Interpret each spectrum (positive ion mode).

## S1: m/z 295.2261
67.0545 4
81.0706 4
93.0696 4
119.0485 5 C8H7O+ loss of C10H24O2
121.1031 3
133.0988 4
147.1169 3
149.1322 4
151.1111 9 C10H15O+ loss of C8H16O2
161.1307 6
165.0189 23
165.1292 3
166.0595 5
179.1423 8 C12H19O+ loss of C6H12O2
221.1174 11
222.1213 19
231.2073 4
241.1928 4
259.2074 4
277.2169 100 C18H29O2+ loss of H2O
278.1850 12
295.2254 78 C18H31O3+ precursor
Annotation: The ion is C18H31O3+. Class: Fatty Acyls. Confidence 0.99. RT = 48 s

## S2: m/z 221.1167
57.0710 4 C4H9+ loss of C9H8O3
91.0569 2
105.0686 5 C8H9+ loss of C5H8O3
109.0647 2 C7H9O+ loss of C6H8O2
117.0699 3 C9H9+ loss of C4H8O3
121.0649 4 C8H9O+ loss of C5H8O2
133.1034 6
137.0584 23 C8H9O2+ loss of C5H8O
145.0642 3 C10H9O+ loss of C3H8O2
146.0692 4
147.1149 3
151.0737 4
161.0947 9 C11H13O+ loss of C2H4O2
163.0764 2 C10H11O2+ loss of C3H6O
164.0798 3
165.0535 32 C9H9O3+ loss of C4H8
175.1103 3 C12H15O+ loss of CH2O2
177.0900 4 C11H13O2+ loss of C2H4O
179.1073 32 C11H15O2+ loss of C2H2O
203.0977 5
203.1084 3
221.1161 100 C13H17O3+ precursor
Annotation: The ion is C13H17O3+. Confidence 1.00. RT = 54 s

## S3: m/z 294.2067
57.0715 3
137.0602 3
161.0958 35 C11H13O+ loss of C6H15NO2
165.0540 13 C9H9O3+ loss of C8H19N
175.1105 8 C12H15O+ loss of C5H13NO2
179.1063 12 C11H15O2+ loss of C6H13NO
203.1060 30
221.1167 100 C13H17O3+ loss of C4H11N
277.1808 24 C17H25O3+ loss of NH3
294.2073 49 C17H28NO3+ precursor
Annotation: The ion is C17H28NO3+. Class: Benzene and substituted derivatives. Confidence 1.00. RT = 55 s

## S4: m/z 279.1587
121.0286 4 C7H5O2+ loss of C9H18O2
149.0233 100 C8H5O3+ loss of C8H18O
205.0861 14 C12H13O3+ loss of C4H10O
279.1596 11 C16H23O4+ precursor
Annotation: Ion C16H23O4+, likely [M+H]+ of C16H22O4; structure open. Class: Benzene and substituted derivatives. Confidence 0.90. RT = 57 s.
Possible structures for C16H22O4 [M+H]+ (probability): 0.38 Dibutyl phthalate, CCCCOC(=O)c1ccccc1C(=O)OCCCC | 0.07 Diisobutyl phthalate, CC(C)COC(=O)c1ccccc1C(=O)OCC(C)C | 0.05 Octyl hydrogen phthalate, CCCCCCCCOC(=O)c1ccccc1C(=O)O | 0.03 1-O-ethyl 2-O-(2-ethylbutyl) benzene-1,2-dicarboxylate, CCOC(=O)c1ccccc1C(=O)OCC(CC)CC (in silico) | 0.47 something else

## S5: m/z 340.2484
71.0869 3
85.0665 3
95.0524 3
99.0815 4 C6H11O+
131.0894 3
137.0950 4 C9H13O+
151.1119 8 C10H15O+ loss of C9H19NO3
175.1102 9 C12H15O+ loss of C7H19NO3
177.0903 3
179.1057 7 C11H15O2+ loss of C8H19NO2
189.1304 3
193.1236 21 C12H17O2+ loss of C7H17NO2
207.1377 8 C13H19O2+ loss of C6H15NO2
239.1302 15
245.1911 11 C17H25O+ loss of C2H9NO3
273.1859 18 C18H25O2+ loss of CH9NO2
287.2364 2
291.1960 92 C18H27O3+ loss of CH7NO
299.1598 34
323.2214 100 C19H31O4+ loss of NH3
323.2643 3
340.2514 20 C19H34NO4+ precursor
Annotation: Ion C19H34NO4+, likely [M+NH4]+ of C19H30O4; structure open. Confidence 0.98. RT = 58 s.
Possible structures for C19H30O4 [M+NH4]+ (probability): 0.13 methyl 8-(5-hexanoylfuran-2-yl)octanoate, CCCCCC(=O)c1ccc(CCCCCCCC(=O)OC)o1 | 0.10 CCCCCC(=O)C=CC1CCC(=O)C1CCCCC(=O)OC | 0.05 CCCCCC(=O)Cc1ccc(CCCCCCC(=O)OC)o1 (in silico) | 0.72 something else

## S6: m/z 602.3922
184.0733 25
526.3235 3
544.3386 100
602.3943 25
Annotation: No annotation. RT = 73 s

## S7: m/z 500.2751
120.9653 4
164.0072 4 C2H8NNaO4P+
195.0025 1
337.2755 15 C21H37O3+ loss of C2H7NNaO4P
359.2566 4 C21H36NaO3+ loss of C2H8NO4P
377.2676 1
439.2173 4
457.2314 41 C21H39NaO7P+ loss of C2H5N
483.3313 2
500.2755 100 C23H44NNaO7P+ precursor
Annotation: Lipid LPE 18:2 (C23H44NO7P, [M+Na]+); chains and positions are not fixed. Confidence 0.96. RT = 83 s

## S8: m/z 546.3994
89.0606 2
121.0641 2
133.0852 5
165.0905 2 C10H13O2+
177.1115 3
184.0736 2
209.1172 1
247.2065 4 C17H27O+
291.2327 8 C19H31O2+
335.2585 3
403.2306 10 C20H35O8+ loss of C9H21N
485.3461 1
529.3738 43 C29H53O8+ loss of NH3
546.4000 100 C29H56NO8+ precursor
Annotation: Ion C29H56NO8+, likely [M+NH4]+ of C29H52O8; structure open. Class: Benzene and substituted derivatives. Confidence 0.99. RT = 83 s.
Possible structures for C29H52O8 [M+NH4]+ (probability): 0.29 CCCCCCC(C)(C)c1ccc(OCCOCCOCCOCCOCCOCCOCCO)cc1 | 0.15 CCCCCCCCCc1ccc(OCCOCCOCCOCCOCCOCCOCCO)cc1 | 0.05 CCC(C)CCC(CC)c1ccc(OCCOCCOCCOCCOCCOCCOCCO)cc1 | 0.04 CC(C)CCCCCCc1ccc(OCCOCCOCCOCCOCCOCCOCCO)cc1 | 0.47 something else

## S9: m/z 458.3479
89.0602 3
121.0655 6 C8H9O+
133.0854 7
147.0805 2
165.0895 7
177.1122 2
209.1158 5 C12H17O3+
227.1247 2
247.2071 5 C17H27O+
291.2325 7
315.1802 46 C16H27O6+ loss of C9H21N
441.3209 85 C25H45O6+ loss of NH3
458.3464 100 C25H48NO6+ precursor
Annotation: Ion C25H48NO6+, likely [M+NH4]+ of C25H44O6; structure open. Class: Benzene and substituted derivatives. Confidence 0.99. RT = 90 s.
Possible structures for C25H44O6 [M+NH4]+ (probability): 0.50 CCCCCCC(C)(C)c1ccc(OCCOCCOCCOCCOCCO)cc1 | 0.06 CCCCCCCCCc1ccc(OCCOCCOCCOCCOCCO)cc1 | 0.04 CCC(C)CCC(CC)c1ccc(OCCOCCOCCOCCOCCO)cc1 | 0.04 CCCCCC(C)(CC)c1ccc(OCCOCCOCCOCCOCCO)cc1 | 0.36 something else

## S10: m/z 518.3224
86.0971 2
104.1072 8 C5H14NO+
146.9815 10 C2H5NaO4P+
313.2738 17 C19H37O3+
459.2484 88 C21H41NaO7P+ loss of C3H9N
475.2215 2
516.6758 2
518.3200 100 C24H50NNaO7P+ precursor
Annotation: The ion is C24H50NNaO7P+. Class: Glycerophospholipids. Confidence 1.00. RT = 99 s

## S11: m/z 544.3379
86.0978 5
146.9815 28 C2H5NaO4P+
339.2896 40 C21H39O3+
361.2725 8
485.2636 100 C23H43NaO7P+ loss of C3H9N
542.6074 5
544.3375 98 C26H52NNaO7P+ precursor
Annotation: The ion is C26H52NNaO7P+. Class: Glycerophospholipids. Confidence 1.00. RT = 99 s

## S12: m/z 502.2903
120.9654 5
164.0074 7 C2H8NNaO4P+
195.0029 1 C3H9NaO6P+
339.2898 22 C21H39O3+ loss of C2H7NNaO4P
361.2718 3 C21H38NaO3+ loss of C2H8NO4P
405.3578 3
422.3870 1
441.2360 1 C21H39NaO6P+ loss of C2H7NO
443.2740 1
459.2499 35 C21H41NaO7P+ loss of C2H5N
500.6959 1
502.2922 100 C23H46NNaO7P+ precursor
Annotation: C23H46NO7P, [M+Na]+: LPE 18:1 or an isomer (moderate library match). The chain is known only by its carbons and double bonds. Class: lysophosphatidylethanolamine. RT = 103 s

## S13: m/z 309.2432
67.0553 3
79.0545 2
81.0709 3
93.0706 3 C7H9+
95.0863 3
99.0804 3
107.0850 3
121.1012 4 C9H13+ loss of C10H20O3
133.1011 3
135.1167 5 C10H15+ loss of C9H18O3
147.1169 3
151.1120 8 C10H15O+ loss of C9H18O2
161.1329 4 C12H17+ loss of C7H16O3
163.1099 2
179.1431 21 C12H19O+ loss of C7H14O2
185.1191 3
231.2106 2
241.1939 3
259.2054 5 C18H27O+ loss of CH6O2
277.2155 84 C18H29O2+ loss of CH4O
291.2308 3
309.2417 100 C19H33O3+ precursor
Annotation: The ion is C19H33O3+. Class: Fatty Acyls. Confidence 1.00. RT = 108 s

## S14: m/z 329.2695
55.0594 4
69.0703 4 C5H9+
81.0701 5 C6H9+
95.0868 4
98.9851 19
121.1019 16 C9H13+
123.1166 5 C9H15+
135.1158 11 C10H15+ loss of C9H22O4
137.1314 5 C10H17+ loss of C9H20O4
149.1340 6
163.1467 4 C12H19+ loss of C7H18O4
174.9911 6
176.9892 4
219.2091 34 C16H27+ loss of C3H10O4
237.2205 51 C16H29O+ loss of C3H8O3
250.9973 7
252.9975 8
255.1192 4
255.2309 16 C16H31O2+ loss of C3H6O2
311.2590 54 C19H35O3+ loss of H2O
313.1450 5
329.2677 100 C19H37O4+ precursor
Annotation: The ion is C19H37O4+. Class: Glycerolipids. Confidence 1.00. RT = 121 s

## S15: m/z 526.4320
89.0608 4
133.0851 9
174.1265 2 C12H16N+
177.1137 4
221.1399 1
239.1516 2
271.2767 1
283.1752 1 C12H27O7+
309.1990 1
327.2032 28 C14H31O8+ loss of C13H29N
378.1767 1
466.1731 1
509.4075 15 C27H57O8+ loss of NH3
524.7708 1
526.4323 100 C27H60NO8+ precursor
Annotation: Ion C27H60NO8+, likely [M+NH4]+ of C27H56O8; structure open. Class: Organooxygen compounds. Confidence 0.91. RT = 123 s

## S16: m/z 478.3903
88.0724 6
88.1131 100 C5H14N+
167.9912 7
214.1698 8
247.2554 4
263.2455 8
282.2683 9
305.1983 4
305.2087 6 C19H29O3+ loss of C10H23NO
306.2839 18
307.2675 6
325.2091 5
337.2756 85 C21H37O3+ loss of C8H15NO
377.1966 5
377.3526 4
401.3402 4 C27H45O2+ loss of C2H7NO2
437.3134 19
443.2751 13
460.2507 7
461.2778 7
461.3566 10
461.3793 4
Annotation: The ion is C29H52NO4+. Confidence 0.95. RT = 126 s

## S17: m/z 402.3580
283.2633 75 C18H35O2+ loss of C5H13NO2
301.2125 2
402.3588 100 C23H48NO4+ precursor
Annotation: The ion is C23H48NO4+. Confidence 0.93. RT = 130 s

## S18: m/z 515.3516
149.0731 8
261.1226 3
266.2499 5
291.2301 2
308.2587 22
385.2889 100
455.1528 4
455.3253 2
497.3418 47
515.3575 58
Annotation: No annotation. RT = 146 s

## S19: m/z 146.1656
55.0571 2
58.0679 9
70.0647 3
72.0819 89 C4H10N+ loss of C3H10N2
75.0918 8 C3H11N2+ loss of C4H9N
84.0809 19
87.0444 2
104.9921 2
112.1112 41
128.0716 4
128.0868 2
128.1084 5
129.1395 23 C7H17N2+ loss of NH3
146.1649 100 C7H20N3+ precursor
Annotation: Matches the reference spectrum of spermidine. Formula C7H19N3, ion [M+H]+, structure NCCCCNCCCN. Belongs to Organic nitrogen compounds / Organonitrogen compounds. RT = 150 s

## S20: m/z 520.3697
132.0801 2
174.1275 100 C12H16N+
347.2485 66 C24H31N2+ loss of C12H15N
503.3271 5
505.3448 3
520.3689 53 C36H46N3+ precursor
Annotation: The ion is C36H46N3+. Confidence 0.98. RT = 167 s

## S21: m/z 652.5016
133.0847 1
279.1601 2
309.2787 53 C20H37O2+
353.3071 1
635.4731 15 C34H67O10+ loss of NH3
652.5002 100 C34H70NO10+ precursor
Annotation: Ion C34H70NO10+, likely [M+NH4]+ of C34H66O10; structure open. Confidence 0.99. RT = 175 s.
Possible structures for C34H66O10 [M+NH4]+ (probability): 0.46 CCCCCCCCC=CCCCCCCCC(=O)OCCOCCOCCOCCOCCOCCOCCOCCO | 0.54 something else

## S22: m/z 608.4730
173.1267 2
201.1237 2
309.2772 56 C20H37O2+
313.1454 1
336.1572 2
408.2957 4 C20H42NO7+
591.4457 17 C32H63O9+ loss of NH3
608.4701 100 C32H66NO9+ precursor
Annotation: Ion C32H66NO9+, likely [M+NH4]+ of C32H62O9; structure open. Class: Fatty Acyls. Confidence 0.99. RT = 178 s.
Possible structures for C32H62O9 [M+NH4]+ (probability): 0.16 CCCCCCCCC=CCCCCCCCC(=O)OCCOCCOCCOCCOCCOCCOCCO (in silico) | 0.84 something else

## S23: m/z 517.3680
149.0742 8 C5H13N2OS+
239.2369 4
261.1280 3
310.2742 23 C19H36NO2+
387.3042 100 C21H43N2O2S+ loss of C6H10O3
499.3574 56 C27H51N2O4S+ loss of H2O
517.3689 37 C27H53N2O5S+ precursor
Annotation: Ion C27H53N2O5S+, likely [M+H]+ of C27H52N2O5S; structure open. Class: Fatty Acyls. Confidence 0.95. RT = 187 s.
Possible structures for C27H52N2O5S [M+H]+ (probability): 0.17 CCCCCCCCCCCCCCCC(=O)SCCNC(=O)CCNC(=O)C(O)C(C)(C)CO (in silico) | 0.83 something else

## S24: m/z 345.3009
57.0722 4
71.0862 4
81.0708 2
85.1016 3
95.0851 4
109.1015 2
123.1162 2
235.2405 2
253.2512 27 C17H33O+ loss of C3H8O3
271.2636 6 C17H35O2+ loss of C3H6O2
327.2897 100 C20H39O3+ loss of H2O
328.0808 5
345.2997 33 C20H41O4+ precursor
Annotation: The ion is C20H41O4+. Class: Glycerolipids. Confidence 1.00. RT = 189 s

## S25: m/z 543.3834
149.0738 7 C5H13N2OS+
261.1259 3
265.2521 2
294.2795 4 C19H36NO+
336.2900 21 C21H38NO2+
413.3206 100
525.3727 53 C29H53N2O4S+ loss of H2O
543.3848 35 C29H55N2O5S+ precursor
Annotation: Ion C29H55N2O5S+, likely [M+H]+ of C29H54N2O5S; structure open. Class: Fatty Acyls. Confidence 0.95. RT = 198 s.
Possible structures for C29H54N2O5S [M+H]+ (probability): 0.17 CCCCCCCCC=CCCCCCCCC(=O)SCCNC(=O)CCNC(=O)C(O)C(C)(C)CO (in silico) | 0.83 something else

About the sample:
Sample origin: Aedes albopictus
Time: 11 days post-oviposition
Treatment: long day photoperiod (16h light:8h dark), non-diapause
Material: eggs
Method: QTOF positive mode
Study: Metabolomics Workbench ST000722 - GNPS - Metabolomics of Diapause in Aedes albopictus
